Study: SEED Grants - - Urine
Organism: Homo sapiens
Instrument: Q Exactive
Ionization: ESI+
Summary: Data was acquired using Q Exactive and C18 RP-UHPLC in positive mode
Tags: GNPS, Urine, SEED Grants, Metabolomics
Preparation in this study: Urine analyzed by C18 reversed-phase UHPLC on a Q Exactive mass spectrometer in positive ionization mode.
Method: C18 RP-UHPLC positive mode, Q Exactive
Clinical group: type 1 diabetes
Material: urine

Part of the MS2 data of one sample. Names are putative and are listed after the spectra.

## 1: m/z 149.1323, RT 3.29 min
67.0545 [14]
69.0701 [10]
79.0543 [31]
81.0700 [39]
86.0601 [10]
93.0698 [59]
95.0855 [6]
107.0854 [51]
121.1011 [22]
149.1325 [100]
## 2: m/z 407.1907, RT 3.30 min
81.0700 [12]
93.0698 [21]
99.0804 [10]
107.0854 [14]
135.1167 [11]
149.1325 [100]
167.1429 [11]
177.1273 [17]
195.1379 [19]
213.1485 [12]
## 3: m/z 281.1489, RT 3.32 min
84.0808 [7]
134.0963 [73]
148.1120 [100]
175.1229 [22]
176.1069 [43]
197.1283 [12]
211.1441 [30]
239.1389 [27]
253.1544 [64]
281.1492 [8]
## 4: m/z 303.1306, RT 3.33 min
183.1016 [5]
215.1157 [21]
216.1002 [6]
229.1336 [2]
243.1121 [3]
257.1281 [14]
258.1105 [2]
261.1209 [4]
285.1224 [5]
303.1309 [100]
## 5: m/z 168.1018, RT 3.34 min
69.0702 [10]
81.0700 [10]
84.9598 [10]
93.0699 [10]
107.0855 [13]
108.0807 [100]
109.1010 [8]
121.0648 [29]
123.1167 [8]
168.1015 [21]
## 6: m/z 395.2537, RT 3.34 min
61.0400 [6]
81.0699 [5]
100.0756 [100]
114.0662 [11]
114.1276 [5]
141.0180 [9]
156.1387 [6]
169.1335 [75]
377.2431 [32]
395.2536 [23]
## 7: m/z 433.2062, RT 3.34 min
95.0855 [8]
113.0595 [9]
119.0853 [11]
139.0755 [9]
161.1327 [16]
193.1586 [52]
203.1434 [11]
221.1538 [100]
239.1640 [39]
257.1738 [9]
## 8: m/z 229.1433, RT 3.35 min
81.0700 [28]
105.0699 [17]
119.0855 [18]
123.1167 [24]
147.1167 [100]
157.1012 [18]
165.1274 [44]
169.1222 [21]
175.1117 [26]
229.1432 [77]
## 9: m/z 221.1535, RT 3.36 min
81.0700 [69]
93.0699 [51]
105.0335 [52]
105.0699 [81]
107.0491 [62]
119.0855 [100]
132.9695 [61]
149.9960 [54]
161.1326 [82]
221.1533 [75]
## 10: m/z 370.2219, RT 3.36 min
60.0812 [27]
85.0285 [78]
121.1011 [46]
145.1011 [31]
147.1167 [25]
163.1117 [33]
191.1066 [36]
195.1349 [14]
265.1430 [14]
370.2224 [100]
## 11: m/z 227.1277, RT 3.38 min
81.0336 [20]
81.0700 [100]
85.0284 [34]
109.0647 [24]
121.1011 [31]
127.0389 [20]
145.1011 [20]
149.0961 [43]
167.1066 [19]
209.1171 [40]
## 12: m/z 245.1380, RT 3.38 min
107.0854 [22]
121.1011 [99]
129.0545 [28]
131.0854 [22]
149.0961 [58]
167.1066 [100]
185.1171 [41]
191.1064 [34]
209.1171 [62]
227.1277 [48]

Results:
1 (149.1323): Composition C11H17+; not identified further.
Fragment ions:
  67.0545 C5H7+ (C6H10 lost)
  69.0701 C5H9+ (C6H8 lost)
  79.0543 C6H7+ (C5H10 lost)
  81.0700 C6H9+ (C5H8 lost)
  93.0698 C7H9+ (C4H8 lost)
  95.0855 C7H11+ (C4H6 lost)
  107.0854 C8H11+ (C3H6 lost)
  121.1011 C9H13+ (C2H4 lost)
  149.1325 precursor
2 (407.1907): Composition C18H31O10+; not identified further. Estimated probability 0.99.
Fragment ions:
  81.0700 C6H9+
  93.0698 C7H9+
  99.0804 C6H11O+
  107.0854 C8H11+
  135.1167 C10H15+
  149.1325 C11H17+
  167.1429 C11H19O+
  177.1273 C12H17O+
  195.1379 C12H19O2+
  213.1485 C12H21O3+
3 (281.1489): Composition C14H21N2O4+; not identified further. Class: Carboxylic acids and derivatives.
Fragment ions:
  84.0808 C5H10N+
  134.0963 C9H12N+
  148.1120 C10H14N+
  175.1229 C11H15N2+
  176.1069 C11H14NO+
  197.1283 C10H17N2O2+ (C4H4O2 lost)
  211.1441 C11H19N2O2+ (C3H2O2 lost)
  239.1389 C12H19N2O3+ (C2H2O lost)
  253.1544 C13H21N2O3+ (CO lost)
  281.1492 precursor
4 (303.1306): Composition C14H20N2NaO4+; not identified further. This ion alone may not settle the call. Estimated probability 0.95.
Fragment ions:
  183.1016 C10H15O3+
  215.1157 C11H16N2NaO+ (C3H4O3 lost)
  216.1002 C11H15NNaO2+ (C3H5NO2 lost)
  229.1336 C14H17N2O+ (H3NaO3 lost)
  243.1121 C14H15N2O2+ (H5NaO2 lost)
  258.1105 C13H17NNaO3+ (CH3NO lost)
  261.1209 C12H18N2NaO3+ (C2H2O lost)
  303.1309 precursor
5 (168.1018): Composition C9H14NO2+; not identified further. Estimated probability 0.99.
Fragment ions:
  69.0702 C5H9+ (C4H5NO2 lost)
  81.0700 C6H9+ (C3H5NO2 lost)
  93.0699 C7H9+ (C2H5NO2 lost)
  107.0855 C8H11+ (CH3NO2 lost)
  108.0807 C7H10N+ (C2H4O2 lost)
  109.1010 C8H13+ (CHNO2 lost)
  121.0648 C8H9O+ (CH5NO lost)
  168.1015 precursor
6 (395.2537): Best ion formula, uncertain: C21H35N2O5+. Estimated probability 0.73.
Fragment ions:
  81.0699 C6H9+
  100.0756 C5H10NO+
  114.1276 C7H16N+
  141.0180 C6H5O4+
  156.1387 C9H18NO+
  169.1335 C9H17N2O+
  377.2431 C21H33N2O4+ (H2O lost)
  395.2536 precursor
7 (433.2062): C20H33O10+; most likely C20H32O10 as [M+H]+. No structure assigned. Estimated probability 0.80.
Fragment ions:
  95.0855 C7H11+
  113.0595 C6H9O2+
  119.0853 C9H11+
  139.0755 C8H11O2+
  161.1327 C12H17+
  193.1586 C13H21O+
  203.1434 C14H19O+
  221.1538 C14H21O2+
  239.1640 C14H23O3+
  257.1738 C14H25O4+
8 (229.1433): Tentative: FA 12:2;O2 (C12H20O4, [M+H]+).
Fragment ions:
  81.0700 C6H9+
  105.0699 C8H9+
  119.0855 C9H11+
  123.1167 C9H15+
  147.1167 C11H15+ (CH6O4 lost)
  157.1012 C12H13+ (H8O4 lost)
  165.1274 C11H17O+ (CH2O2 + H2O lost)
  175.1117 C12H15O+ (3 H2O lost)
  229.1432 precursor
9 (221.1535): Composition C14H21O2+; not identified further. Estimated probability 1.00.
Fragment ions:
  81.0700 C6H9+
  93.0699 C7H9+
  105.0335 C7H5O+
  105.0699 C8H9+
  107.0491 C7H7O+
  119.0855 C9H11+
  161.1326 C12H17+ (C2H4O2 lost)
  221.1533 precursor
10 (370.2219): Level 3: CAR 12:3;O2 | C19H31NO6 | [M+H]+.
Fragment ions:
  60.0812 C3H10N+
  85.0285 C4H5O2+
  121.1011 C9H13+
  145.1011 C11H13+
  147.1167 C11H15+
  163.1117 C11H15O+
  191.1066 C12H15O2+
  265.1430 C15H21O4+
  370.2224 precursor
11 (227.1277): Composition C12H19O4+; not identified further. Possibly an in-source product of 12.
Fragment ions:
  81.0336 C5H5O+
  81.0700 C6H9+
  85.0284 C4H5O2+
  109.0647 C7H9O+
  121.1011 C9H13+
  127.0389 C6H7O3+
  145.1011 C11H13+ (CH6O4 lost)
  149.0961 C10H13O+ (C2H6O3 lost)
  167.1066 C10H15O2+ (C2H4O2 lost)
  209.1171 C12H17O3+ (H2O lost)
12 (245.1380): Composition C12H21O5+; not identified further. Estimated probability 1.00.
Fragment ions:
  107.0854 C8H11+
  121.1011 C9H13+
  129.0545 C6H9O3+
  131.0854 C10H11+
  149.0961 C10H13O+ (C2H8O4 lost)
  167.1066 C10H15O2+ (C2H6O3 lost)
  185.1171 C10H17O3+ (C2H4O2 lost)
  191.1064 C12H15O2+ (3 H2O lost)
  209.1171 C12H17O3+ (2 H2O lost)
  227.1277 C12H19O4+ (H2O lost)
